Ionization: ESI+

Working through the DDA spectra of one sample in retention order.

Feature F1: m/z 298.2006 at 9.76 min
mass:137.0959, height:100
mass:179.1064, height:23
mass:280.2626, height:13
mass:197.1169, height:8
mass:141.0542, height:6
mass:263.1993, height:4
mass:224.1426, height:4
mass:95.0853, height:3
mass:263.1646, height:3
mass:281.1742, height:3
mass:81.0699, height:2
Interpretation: Likely formula C16H24O4 ([M+NH4]+, ion C16H28NO4+).
Assigned peaks: 197.1169 C11H17O3+; 179.1064 C11H15O2+; 141.0542 C7H9O3+; 137.0959 C9H13O+

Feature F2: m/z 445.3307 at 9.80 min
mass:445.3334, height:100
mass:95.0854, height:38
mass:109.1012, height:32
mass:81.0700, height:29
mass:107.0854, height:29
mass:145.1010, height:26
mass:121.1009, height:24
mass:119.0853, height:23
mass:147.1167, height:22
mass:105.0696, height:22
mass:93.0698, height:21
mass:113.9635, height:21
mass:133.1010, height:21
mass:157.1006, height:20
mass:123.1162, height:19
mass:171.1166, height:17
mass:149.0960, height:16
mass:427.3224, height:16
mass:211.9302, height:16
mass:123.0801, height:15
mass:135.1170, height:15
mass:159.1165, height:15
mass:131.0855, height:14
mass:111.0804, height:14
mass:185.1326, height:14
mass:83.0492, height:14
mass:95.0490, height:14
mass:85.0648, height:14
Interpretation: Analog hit: Orbifomitellic acid | CC(C)=CCCC(C)C1CCC2(C)C3=C(CCC12C)C1(C)CCC(O)C(C)(C(=O)O)C1CC3=O | [M+H]+ | delta -26.0157 | -C2H2. 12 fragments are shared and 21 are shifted. Formula C28H44O4, [M+H]+. Treat the relationship as a lead only.
Assigned peaks: 445.3334 C28H45O4+ precursor; 185.1326 C14H17+; 171.1166 C13H15+; 159.1165 C12H15+; 157.1006 C12H13+; 149.0960 C10H13O+; 147.1167 C11H15+; 135.1170 C10H15+; 131.0855 C10H11+; 123.1162 C9H15+; 123.0801 C8H11O+; 119.0853 C9H11+; 111.0804 C7H11O+; 109.1012 C8H13+; 107.0854 C8H11+; 105.0696 C8H9+; 95.0854 C7H11+; 95.0490 C6H7O+; 93.0698 C7H9+; 85.0648 C5H9O+; 83.0492 C5H7O+; 81.0700 C6H9+

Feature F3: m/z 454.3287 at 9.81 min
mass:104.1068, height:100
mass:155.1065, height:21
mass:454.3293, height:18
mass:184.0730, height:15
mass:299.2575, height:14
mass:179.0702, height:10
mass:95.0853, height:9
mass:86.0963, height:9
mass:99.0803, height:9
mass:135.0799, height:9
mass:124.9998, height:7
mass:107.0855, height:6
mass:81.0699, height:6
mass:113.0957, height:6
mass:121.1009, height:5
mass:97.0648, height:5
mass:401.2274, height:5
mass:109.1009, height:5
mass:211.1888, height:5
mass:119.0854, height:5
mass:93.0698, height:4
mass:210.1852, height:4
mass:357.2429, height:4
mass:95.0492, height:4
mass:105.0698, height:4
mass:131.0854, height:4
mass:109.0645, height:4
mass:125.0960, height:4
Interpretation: Likely formula C22H48NO6P ([M+H]+, ion C22H49NO6P+). Likely class: Glycerophospholipids.
Assigned peaks: 454.3293 C22H49NO6P+ precursor; 299.2575 C18H35O3+; 210.1852 C13H24NO+; 184.0730 C5H15NO4P+; 179.0702 C10H11O3+; 155.1065 C9H15O2+; 135.0799 C9H11O+; 124.9998 C2H6O4P+; 119.0854 C9H11+; 113.0957 C7H13O+; 109.1009 C8H13+; 107.0855 C8H11+; 104.1068 C5H14NO+; 99.0803 C6H11O+; 97.0648 C6H9O+; 95.0853 C7H11+; 93.0698 C7H9+; 86.0963 C5H12N+; 81.0699 C6H9+

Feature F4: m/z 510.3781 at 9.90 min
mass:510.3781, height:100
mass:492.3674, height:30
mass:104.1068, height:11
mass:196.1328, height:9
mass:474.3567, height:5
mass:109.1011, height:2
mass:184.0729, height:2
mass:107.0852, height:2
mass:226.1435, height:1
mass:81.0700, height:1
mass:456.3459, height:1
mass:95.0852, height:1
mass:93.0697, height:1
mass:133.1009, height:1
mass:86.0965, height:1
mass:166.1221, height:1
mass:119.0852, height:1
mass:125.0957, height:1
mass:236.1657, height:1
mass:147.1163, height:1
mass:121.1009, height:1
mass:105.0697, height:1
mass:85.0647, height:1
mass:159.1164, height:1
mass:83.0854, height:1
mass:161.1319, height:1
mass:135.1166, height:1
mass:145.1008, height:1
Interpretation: The ion is C29H52NO6+.
Assigned peaks: 510.3781 C29H52NO6+ precursor; 492.3674 C29H50NO5+; 474.3567 C29H48NO4+; 456.3459 C29H46NO3+; 226.1435 C12H20NO3+; 196.1328 C11H18NO2+; 109.1011 C8H13+; 107.0852 C8H11+; 104.1068 C5H14NO+; 95.0852 C7H11+; 93.0697 C7H9+; 86.0965 C5H12N+; 81.0700 C6H9+

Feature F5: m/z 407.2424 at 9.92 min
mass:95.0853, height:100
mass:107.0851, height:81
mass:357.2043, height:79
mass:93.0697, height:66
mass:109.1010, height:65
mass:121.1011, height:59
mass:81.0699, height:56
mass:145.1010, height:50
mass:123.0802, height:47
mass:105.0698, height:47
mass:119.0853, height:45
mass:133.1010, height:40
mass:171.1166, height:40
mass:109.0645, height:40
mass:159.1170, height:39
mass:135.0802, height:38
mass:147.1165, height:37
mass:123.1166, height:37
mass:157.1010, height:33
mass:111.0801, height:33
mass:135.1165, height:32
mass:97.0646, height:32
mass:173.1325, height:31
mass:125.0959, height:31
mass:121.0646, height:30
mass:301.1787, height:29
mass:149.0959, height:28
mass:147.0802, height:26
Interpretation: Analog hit: 5-[5-(acetyloxymethyl)-1,2,4a-trimethyl-7-oxo-3,4,8,8a-tetrahydro-2H-naphthalen-1-yl]-3-methylpentanoic acid | CC(=O)OCC1=CC(=O)CC2C1(C)CCC(C)C2(C)CCC(C)CC(=O)O | [M+H]+ | delta +27.9949 | +CO. 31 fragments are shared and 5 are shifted. So [M+H]+ of C23H34O6. Treat the relationship as a lead only.
Assigned peaks: 173.1325 C13H17+; 171.1166 C13H15+; 159.1170 C12H15+; 157.1010 C12H13+; 149.0959 C10H13O+; 147.1165 C11H15+; 147.0802 C10H11O+; 135.1165 C10H15+; 135.0802 C9H11O+; 125.0959 C8H13O+; 123.1166 C9H15+; 123.0802 C8H11O+; 121.0646 C8H9O+; 119.0853 C9H11+; 111.0801 C7H11O+; 109.1010 C8H13+; 109.0645 C7H9O+; 107.0851 C8H11+; 105.0698 C8H9+; 97.0646 C6H9O+; 95.0853 C7H11+; 93.0697 C7H9+; 81.0699 C6H9+

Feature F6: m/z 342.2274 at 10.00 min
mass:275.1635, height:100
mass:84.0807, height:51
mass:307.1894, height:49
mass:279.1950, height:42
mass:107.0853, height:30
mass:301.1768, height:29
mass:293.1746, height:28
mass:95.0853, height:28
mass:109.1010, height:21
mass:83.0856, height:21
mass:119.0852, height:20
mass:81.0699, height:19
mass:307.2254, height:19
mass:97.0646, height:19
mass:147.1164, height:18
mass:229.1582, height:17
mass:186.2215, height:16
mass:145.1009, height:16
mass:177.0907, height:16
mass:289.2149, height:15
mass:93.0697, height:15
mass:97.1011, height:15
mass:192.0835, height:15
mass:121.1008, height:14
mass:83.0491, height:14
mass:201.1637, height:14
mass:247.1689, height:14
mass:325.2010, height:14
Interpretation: The ion is C18H32NO5+.
Assigned peaks: 325.2010 C18H29O5+; 307.1894 C18H27O4+; 293.1746 C17H25O4+; 279.1950 C17H27O3+; 275.1635 C17H23O3+; 247.1689 C16H23O2+; 229.1582 C16H21O+; 201.1637 C15H21+; 186.2215 C12H28N+; 177.0907 C11H13O2+; 147.1164 C11H15+; 119.0852 C9H11+; 109.1010 C8H13+; 107.0853 C8H11+; 97.1011 C7H13+; 97.0646 C6H9O+; 95.0853 C7H11+; 93.0697 C7H9+; 83.0856 C6H11+; 83.0491 C5H7O+; 81.0699 C6H9+

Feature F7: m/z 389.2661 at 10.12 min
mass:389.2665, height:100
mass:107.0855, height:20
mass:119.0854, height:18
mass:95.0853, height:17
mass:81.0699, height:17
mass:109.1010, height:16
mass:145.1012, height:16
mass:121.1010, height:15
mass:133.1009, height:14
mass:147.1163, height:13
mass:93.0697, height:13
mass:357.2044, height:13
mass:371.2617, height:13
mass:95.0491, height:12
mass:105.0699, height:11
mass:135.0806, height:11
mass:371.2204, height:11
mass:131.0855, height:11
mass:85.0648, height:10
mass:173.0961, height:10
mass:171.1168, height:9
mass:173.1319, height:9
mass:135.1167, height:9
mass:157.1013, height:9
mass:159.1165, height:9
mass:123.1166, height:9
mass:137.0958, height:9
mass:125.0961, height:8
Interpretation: The ion is C22H38NaO4+. Another ion of the same compound would help confirm this.
Assigned peaks: 389.2665 C22H38NaO4+ precursor; 173.1319 C13H17+; 173.0961 C12H13O+; 171.1168 C13H15+; 159.1165 C12H15+; 157.1013 C12H13+; 147.1163 C11H15+; 137.0958 C9H13O+; 135.1167 C10H15+; 135.0806 C9H11O+; 131.0855 C10H11+; 125.0961 C8H13O+; 123.1166 C9H15+; 119.0854 C9H11+; 109.1010 C8H13+; 107.0855 C8H11+; 105.0699 C8H9+; 95.0853 C7H11+; 95.0491 C6H7O+; 93.0697 C7H9+; 85.0648 C5H9O+; 81.0699 C6H9+

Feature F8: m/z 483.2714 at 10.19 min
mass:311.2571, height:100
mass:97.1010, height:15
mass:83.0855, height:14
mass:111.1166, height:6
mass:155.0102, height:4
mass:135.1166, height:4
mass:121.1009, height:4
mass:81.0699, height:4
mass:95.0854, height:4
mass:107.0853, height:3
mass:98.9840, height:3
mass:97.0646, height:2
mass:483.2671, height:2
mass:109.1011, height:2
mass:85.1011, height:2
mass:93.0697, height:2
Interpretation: Likely formula C22H43O9P ([M+H]+, ion C22H44O9P+). Likely class: Glycerophospholipids.
Assigned peaks: 483.2671 C22H44O9P+ precursor; 311.2571 C19H35O3+; 111.1166 C8H15+; 97.1010 C7H13+; 83.0855 C6H11+

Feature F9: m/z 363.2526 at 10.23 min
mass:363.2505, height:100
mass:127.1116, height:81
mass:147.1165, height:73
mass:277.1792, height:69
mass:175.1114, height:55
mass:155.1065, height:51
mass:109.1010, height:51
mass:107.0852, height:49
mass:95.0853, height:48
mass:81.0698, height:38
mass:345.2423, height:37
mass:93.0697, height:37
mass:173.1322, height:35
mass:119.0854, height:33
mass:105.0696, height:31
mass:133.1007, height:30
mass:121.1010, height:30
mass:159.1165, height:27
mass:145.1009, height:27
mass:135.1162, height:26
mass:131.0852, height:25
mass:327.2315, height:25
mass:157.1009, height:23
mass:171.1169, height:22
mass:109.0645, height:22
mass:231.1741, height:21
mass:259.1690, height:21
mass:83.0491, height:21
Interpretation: The ion is C22H35O4+.
Assigned peaks: 363.2505 C22H35O4+ precursor; 345.2423 C22H33O3+; 327.2315 C22H31O2+; 277.1792 C17H25O3+; 259.1690 C17H23O2+; 231.1741 C16H23O+; 175.1114 C12H15O+; 173.1322 C13H17+; 171.1169 C13H15+; 159.1165 C12H15+; 157.1009 C12H13+; 155.1065 C9H15O2+; 147.1165 C11H15+; 135.1162 C10H15+; 131.0852 C10H11+; 127.1116 C8H15O+; 119.0854 C9H11+; 109.1010 C8H13+; 109.0645 C7H9O+; 107.0852 C8H11+; 105.0696 C8H9+; 95.0853 C7H11+; 93.0697 C7H9+; 83.0491 C5H7O+; 81.0698 C6H9+

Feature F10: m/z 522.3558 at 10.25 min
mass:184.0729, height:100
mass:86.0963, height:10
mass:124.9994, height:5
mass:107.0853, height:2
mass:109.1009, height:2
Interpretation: The ion is C26H53NO7P+. Likely class: Glycerophospholipids.
Assigned peaks: 184.0729 C5H15NO4P+; 124.9994 C2H6O4P+; 86.0963 C5H12N+

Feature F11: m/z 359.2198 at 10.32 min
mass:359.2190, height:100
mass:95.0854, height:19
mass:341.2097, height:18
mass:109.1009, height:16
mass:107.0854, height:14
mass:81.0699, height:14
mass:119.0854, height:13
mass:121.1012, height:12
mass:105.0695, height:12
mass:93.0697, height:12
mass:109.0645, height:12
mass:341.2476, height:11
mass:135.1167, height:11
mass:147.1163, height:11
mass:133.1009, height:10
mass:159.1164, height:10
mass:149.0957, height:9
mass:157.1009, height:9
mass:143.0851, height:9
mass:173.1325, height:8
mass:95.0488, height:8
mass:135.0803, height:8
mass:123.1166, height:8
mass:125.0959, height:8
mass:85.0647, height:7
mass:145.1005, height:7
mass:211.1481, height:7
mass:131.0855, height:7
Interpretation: The ion is C20H32NaO4+. Another ion of the same compound would help confirm this.
Assigned peaks: 359.2190 C20H32NaO4+ precursor; 173.1325 C13H17+; 159.1164 C12H15+; 157.1009 C12H13+; 149.0957 C10H13O+; 147.1163 C11H15+; 143.0851 C11H11+; 135.1167 C10H15+; 135.0803 C9H11O+; 131.0855 C10H11+; 125.0959 C8H13O+; 123.1166 C9H15+; 119.0854 C9H11+; 109.1009 C8H13+; 109.0645 C7H9O+; 107.0854 C8H11+; 105.0695 C8H9+; 95.0854 C7H11+; 95.0488 C6H7O+; 93.0697 C7H9+; 85.0647 C5H9O+; 81.0699 C6H9+

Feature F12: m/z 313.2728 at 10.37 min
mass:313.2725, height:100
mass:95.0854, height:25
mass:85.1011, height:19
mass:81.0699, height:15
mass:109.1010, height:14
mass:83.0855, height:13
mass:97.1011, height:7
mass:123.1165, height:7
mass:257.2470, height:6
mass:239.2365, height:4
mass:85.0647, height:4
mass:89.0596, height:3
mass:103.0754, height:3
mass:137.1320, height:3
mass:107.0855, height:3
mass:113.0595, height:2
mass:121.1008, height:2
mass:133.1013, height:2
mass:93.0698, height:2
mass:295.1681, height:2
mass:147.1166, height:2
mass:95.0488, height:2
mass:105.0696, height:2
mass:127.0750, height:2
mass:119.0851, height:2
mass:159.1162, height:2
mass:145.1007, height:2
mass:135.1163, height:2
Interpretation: The ion is C19H37O3+.
Assigned peaks: 313.2725 C19H37O3+ precursor; 257.2470 C16H33O2+; 239.2365 C16H31O+; 159.1162 C12H15+; 147.1166 C11H15+; 137.1320 C10H17+; 135.1163 C10H15+; 127.0750 C7H11O2+; 123.1165 C9H15+; 119.0851 C9H11+; 113.0595 C6H9O2+; 109.1010 C8H13+; 107.0855 C8H11+; 105.0696 C8H9+; 103.0754 C5H11O2+; 97.1011 C7H13+; 95.0854 C7H11+; 95.0488 C6H7O+; 93.0698 C7H9+; 85.1011 C6H13+; 85.0647 C5H9O+; 83.0855 C6H11+; 81.0699 C6H9+

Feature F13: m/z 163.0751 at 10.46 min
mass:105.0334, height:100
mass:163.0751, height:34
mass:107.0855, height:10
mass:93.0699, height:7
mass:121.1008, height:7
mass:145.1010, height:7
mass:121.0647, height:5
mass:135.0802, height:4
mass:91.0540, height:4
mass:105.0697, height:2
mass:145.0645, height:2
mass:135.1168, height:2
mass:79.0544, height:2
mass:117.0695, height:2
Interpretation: The ion is C10H11O2+.
Assigned peaks: 163.0751 C10H11O2+ precursor; 121.0647 C8H9O+; 107.0855 C8H11+; 105.0334 C7H5O+; 93.0699 C7H9+

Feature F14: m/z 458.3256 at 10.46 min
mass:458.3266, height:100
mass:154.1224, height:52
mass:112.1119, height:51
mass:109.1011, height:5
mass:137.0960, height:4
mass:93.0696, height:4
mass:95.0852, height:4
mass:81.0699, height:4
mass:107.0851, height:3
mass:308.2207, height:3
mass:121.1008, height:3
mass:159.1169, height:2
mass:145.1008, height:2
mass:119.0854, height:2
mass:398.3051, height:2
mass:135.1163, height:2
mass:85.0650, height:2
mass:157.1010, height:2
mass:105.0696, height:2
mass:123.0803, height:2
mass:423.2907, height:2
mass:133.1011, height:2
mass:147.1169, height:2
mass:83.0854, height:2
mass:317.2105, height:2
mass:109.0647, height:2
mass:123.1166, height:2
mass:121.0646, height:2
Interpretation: Likely formula C28H43NO4 ([M+H]+, ion C28H44NO4+).
Assigned peaks: 458.3266 C28H44NO4+ precursor; 398.3051 C26H40NO2+; 308.2207 C18H30NO3+; 159.1169 C12H15+; 154.1224 C9H16NO+; 137.0960 C9H13O+; 119.0854 C9H11+; 112.1119 C7H14N+; 109.1011 C8H13+; 107.0851 C8H11+; 95.0852 C7H11+; 93.0696 C7H9+; 81.0699 C6H9+

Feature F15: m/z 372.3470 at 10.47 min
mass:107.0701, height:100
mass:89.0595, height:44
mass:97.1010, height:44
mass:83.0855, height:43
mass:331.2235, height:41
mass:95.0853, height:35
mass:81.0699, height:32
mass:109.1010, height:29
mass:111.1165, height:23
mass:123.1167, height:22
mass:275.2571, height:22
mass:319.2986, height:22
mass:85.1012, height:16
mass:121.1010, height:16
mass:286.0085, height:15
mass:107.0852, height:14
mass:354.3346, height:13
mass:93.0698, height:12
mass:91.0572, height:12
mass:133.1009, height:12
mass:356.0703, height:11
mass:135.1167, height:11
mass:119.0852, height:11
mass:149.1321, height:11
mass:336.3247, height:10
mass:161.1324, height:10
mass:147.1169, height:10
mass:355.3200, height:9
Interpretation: Likely formula C22H42O3 ([M+NH4]+, ion C22H46NO3+).
Assigned peaks: 355.3200 C22H43O3+; 354.3346 C22H44NO2+; 336.3247 C22H42NO+; 319.2986 C22H39O+; 275.2571 C16H35O3+; 161.1324 C12H17+; 149.1321 C11H17+; 147.1169 C11H15+; 135.1167 C10H15+; 123.1167 C9H15+; 119.0852 C9H11+; 111.1165 C8H15+; 109.1010 C8H13+; 107.0852 C8H11+; 107.0701 C4H11O3+; 97.1010 C7H13+; 95.0853 C7H11+; 93.0698 C7H9+; 85.1012 C6H13+; 83.0855 C6H11+; 81.0699 C6H9+

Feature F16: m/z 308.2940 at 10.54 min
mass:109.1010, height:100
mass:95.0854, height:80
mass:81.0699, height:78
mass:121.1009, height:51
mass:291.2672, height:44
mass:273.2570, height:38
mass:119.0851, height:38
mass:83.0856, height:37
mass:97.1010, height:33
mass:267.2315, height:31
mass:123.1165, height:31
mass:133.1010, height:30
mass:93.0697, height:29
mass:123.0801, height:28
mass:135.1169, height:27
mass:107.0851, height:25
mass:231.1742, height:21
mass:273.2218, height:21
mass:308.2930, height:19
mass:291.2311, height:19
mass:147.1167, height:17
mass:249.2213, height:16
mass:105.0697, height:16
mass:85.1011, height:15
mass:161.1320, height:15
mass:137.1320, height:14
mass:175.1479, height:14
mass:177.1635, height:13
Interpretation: The ion is C20H38NO+.
Assigned peaks: 308.2930 C20H38NO+ precursor; 291.2672 C20H35O+; 273.2570 C20H33+; 249.2213 C17H29O+; 177.1635 C13H21+; 161.1320 C12H17+; 147.1167 C11H15+; 137.1320 C10H17+; 135.1169 C10H15+; 123.1165 C9H15+; 123.0801 C8H11O+; 119.0851 C9H11+; 109.1010 C8H13+; 107.0851 C8H11+; 105.0697 C8H9+; 97.1010 C7H13+; 95.0854 C7H11+; 93.0697 C7H9+; 85.1011 C6H13+; 83.0856 C6H11+; 81.0699 C6H9+

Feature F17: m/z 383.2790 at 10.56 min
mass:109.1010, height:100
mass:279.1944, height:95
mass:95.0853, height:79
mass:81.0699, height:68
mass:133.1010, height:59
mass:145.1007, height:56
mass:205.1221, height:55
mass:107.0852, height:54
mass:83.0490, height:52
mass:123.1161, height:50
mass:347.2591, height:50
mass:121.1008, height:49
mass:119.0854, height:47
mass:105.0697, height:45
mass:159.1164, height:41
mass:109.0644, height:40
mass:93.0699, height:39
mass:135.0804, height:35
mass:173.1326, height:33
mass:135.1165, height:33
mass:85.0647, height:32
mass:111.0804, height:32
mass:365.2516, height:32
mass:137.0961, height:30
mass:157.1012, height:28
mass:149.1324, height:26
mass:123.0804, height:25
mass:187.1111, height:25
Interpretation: Likely formula C22H38O5 ([M+H]+, ion C22H39O5+).
Assigned peaks: 279.1944 C17H27O3+; 205.1221 C13H17O2+; 187.1111 C13H15O+; 173.1326 C13H17+; 159.1164 C12H15+; 157.1012 C12H13+; 149.1324 C11H17+; 137.0961 C9H13O+; 135.1165 C10H15+; 135.0804 C9H11O+; 123.1161 C9H15+; 123.0804 C8H11O+; 119.0854 C9H11+; 111.0804 C7H11O+; 109.1010 C8H13+; 109.0644 C7H9O+; 107.0852 C8H11+; 105.0697 C8H9+; 95.0853 C7H11+; 93.0699 C7H9+; 85.0647 C5H9O+; 83.0490 C5H7O+; 81.0699 C6H9+

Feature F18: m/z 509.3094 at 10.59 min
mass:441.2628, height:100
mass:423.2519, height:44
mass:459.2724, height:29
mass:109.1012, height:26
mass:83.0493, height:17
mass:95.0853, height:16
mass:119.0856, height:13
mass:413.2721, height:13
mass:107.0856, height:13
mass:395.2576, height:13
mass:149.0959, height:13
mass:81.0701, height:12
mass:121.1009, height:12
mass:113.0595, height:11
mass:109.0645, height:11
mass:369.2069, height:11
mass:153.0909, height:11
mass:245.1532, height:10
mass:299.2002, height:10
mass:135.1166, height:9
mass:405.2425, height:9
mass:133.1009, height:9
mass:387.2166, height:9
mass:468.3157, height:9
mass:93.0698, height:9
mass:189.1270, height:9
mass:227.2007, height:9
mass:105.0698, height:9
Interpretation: Likely formula C28H44O8 ([M+H]+, ion C28H45O8+).
Assigned peaks: 459.2724 C27H39O6+; 441.2628 C27H37O5+; 423.2519 C27H35O4+; 405.2425 C27H33O3+; 395.2576 C26H35O3+; 299.2002 C20H27O2+; 245.1532 C16H21O2+; 227.2007 C14H27O2+; 189.1270 C13H17O+; 153.0909 C9H13O2+; 149.0959 C10H13O+; 135.1166 C10H15+; 119.0856 C9H11+; 113.0595 C6H9O2+; 109.1012 C8H13+; 109.0645 C7H9O+; 107.0856 C8H11+; 105.0698 C8H9+; 95.0853 C7H11+; 93.0698 C7H9+; 83.0493 C5H7O+; 81.0701 C6H9+

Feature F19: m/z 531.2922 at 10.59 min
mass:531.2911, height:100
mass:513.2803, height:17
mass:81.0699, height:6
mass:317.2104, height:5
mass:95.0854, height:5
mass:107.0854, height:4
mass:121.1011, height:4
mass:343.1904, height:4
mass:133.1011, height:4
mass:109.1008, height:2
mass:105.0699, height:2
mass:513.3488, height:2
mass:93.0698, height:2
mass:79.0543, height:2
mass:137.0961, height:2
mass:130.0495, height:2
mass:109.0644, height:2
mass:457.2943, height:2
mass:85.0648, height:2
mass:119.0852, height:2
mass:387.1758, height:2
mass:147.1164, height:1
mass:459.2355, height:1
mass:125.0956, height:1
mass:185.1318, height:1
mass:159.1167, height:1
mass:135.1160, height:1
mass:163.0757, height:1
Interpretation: Likely formula C28H44O8 ([M+Na]+, ion C28H44NaO8+).
Assigned peaks: 531.2911 C28H44NaO8+ precursor; 513.2803 C28H42NaO7+; 457.2943 C28H41O5+; 387.1758 C20H28NaO6+; 343.1904 C21H27O4+; 317.2104 C20H29O3+; 185.1318 C14H17+; 163.0757 C10H11O2+; 159.1167 C12H15+; 147.1164 C11H15+; 137.0961 C9H13O+; 135.1160 C10H15+; 125.0956 C8H13O+; 119.0852 C9H11+; 109.1008 C8H13+; 109.0644 C7H9O+; 107.0854 C8H11+; 105.0699 C8H9+; 95.0854 C7H11+; 93.0698 C7H9+; 85.0648 C5H9O+; 81.0699 C6H9+; 79.0543 C6H7+

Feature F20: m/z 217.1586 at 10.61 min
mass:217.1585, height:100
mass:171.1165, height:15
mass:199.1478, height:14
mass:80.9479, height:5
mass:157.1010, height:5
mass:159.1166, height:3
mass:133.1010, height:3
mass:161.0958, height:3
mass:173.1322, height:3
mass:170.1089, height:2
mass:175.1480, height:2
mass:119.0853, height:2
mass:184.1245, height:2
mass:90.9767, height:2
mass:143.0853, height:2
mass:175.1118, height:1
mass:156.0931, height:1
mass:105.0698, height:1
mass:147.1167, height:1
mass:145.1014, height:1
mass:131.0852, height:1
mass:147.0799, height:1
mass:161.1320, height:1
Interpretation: The ion is C15H21O+.
Assigned peaks: 217.1585 C15H21O+ precursor; 199.1478 C15H19+; 184.1245 C14H16+•; 175.1480 C13H19+; 175.1118 C12H15O+; 173.1322 C13H17+; 171.1165 C13H15+; 170.1089 C13H14+•; 161.0958 C11H13O+; 159.1166 C12H15+; 157.1010 C12H13+; 147.1167 C11H15+; 143.0853 C11H11+; 131.0852 C10H11+; 119.0853 C9H11+; 105.0698 C8H9+

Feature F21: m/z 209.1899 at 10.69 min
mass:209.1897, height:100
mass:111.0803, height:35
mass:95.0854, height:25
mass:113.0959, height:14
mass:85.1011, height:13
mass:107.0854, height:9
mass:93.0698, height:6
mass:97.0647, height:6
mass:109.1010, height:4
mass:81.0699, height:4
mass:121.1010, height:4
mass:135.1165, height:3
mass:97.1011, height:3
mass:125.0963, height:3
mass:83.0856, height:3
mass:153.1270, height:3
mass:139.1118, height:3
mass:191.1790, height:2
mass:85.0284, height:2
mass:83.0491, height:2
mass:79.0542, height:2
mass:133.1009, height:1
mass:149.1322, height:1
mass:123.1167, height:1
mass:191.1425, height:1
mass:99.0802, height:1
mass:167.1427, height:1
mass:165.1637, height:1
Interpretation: The ion is C14H25O+.
Assigned peaks: 209.1897 C14H25O+ precursor; 191.1790 C14H23+; 153.1270 C10H17O+; 139.1118 C9H15O+; 135.1165 C10H15+; 125.0963 C8H13O+; 113.0959 C7H13O+; 111.0803 C7H11O+; 109.1010 C8H13+; 107.0854 C8H11+; 97.1011 C7H13+; 97.0647 C6H9O+; 95.0854 C7H11+; 93.0698 C7H9+; 85.1011 C6H13+; 83.0856 C6H11+; 83.0491 C5H7O+; 81.0699 C6H9+; 79.0542 C6H7+

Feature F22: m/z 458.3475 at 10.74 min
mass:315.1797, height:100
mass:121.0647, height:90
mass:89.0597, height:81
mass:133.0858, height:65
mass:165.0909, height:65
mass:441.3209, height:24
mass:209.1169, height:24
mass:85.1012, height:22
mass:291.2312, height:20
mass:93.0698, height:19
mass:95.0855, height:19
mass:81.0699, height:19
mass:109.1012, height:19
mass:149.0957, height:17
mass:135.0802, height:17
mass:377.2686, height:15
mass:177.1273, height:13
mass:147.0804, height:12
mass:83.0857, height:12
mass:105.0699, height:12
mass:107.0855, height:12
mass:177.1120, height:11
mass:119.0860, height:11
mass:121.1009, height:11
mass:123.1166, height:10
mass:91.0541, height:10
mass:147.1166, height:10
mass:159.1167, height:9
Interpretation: The ion is C25H48NO6+. Likely class: Benzene and substituted derivatives.
Assigned peaks: 441.3209 C25H45O6+; 377.2686 C23H37O4+; 315.1797 C16H27O6+; 209.1169 C12H17O3+; 177.1273 C12H17O+; 165.0909 C10H13O2+; 159.1167 C12H15+; 149.0957 C10H13O+; 147.1166 C11H15+; 147.0804 C10H11O+; 135.0802 C9H11O+; 123.1166 C9H15+; 121.0647 C8H9O+; 119.0860 C9H11+; 109.1012 C8H13+; 107.0855 C8H11+; 105.0699 C8H9+; 95.0855 C7H11+; 93.0698 C7H9+; 91.0541 C7H7+; 85.1012 C6H13+; 83.0857 C6H11+; 81.0699 C6H9+
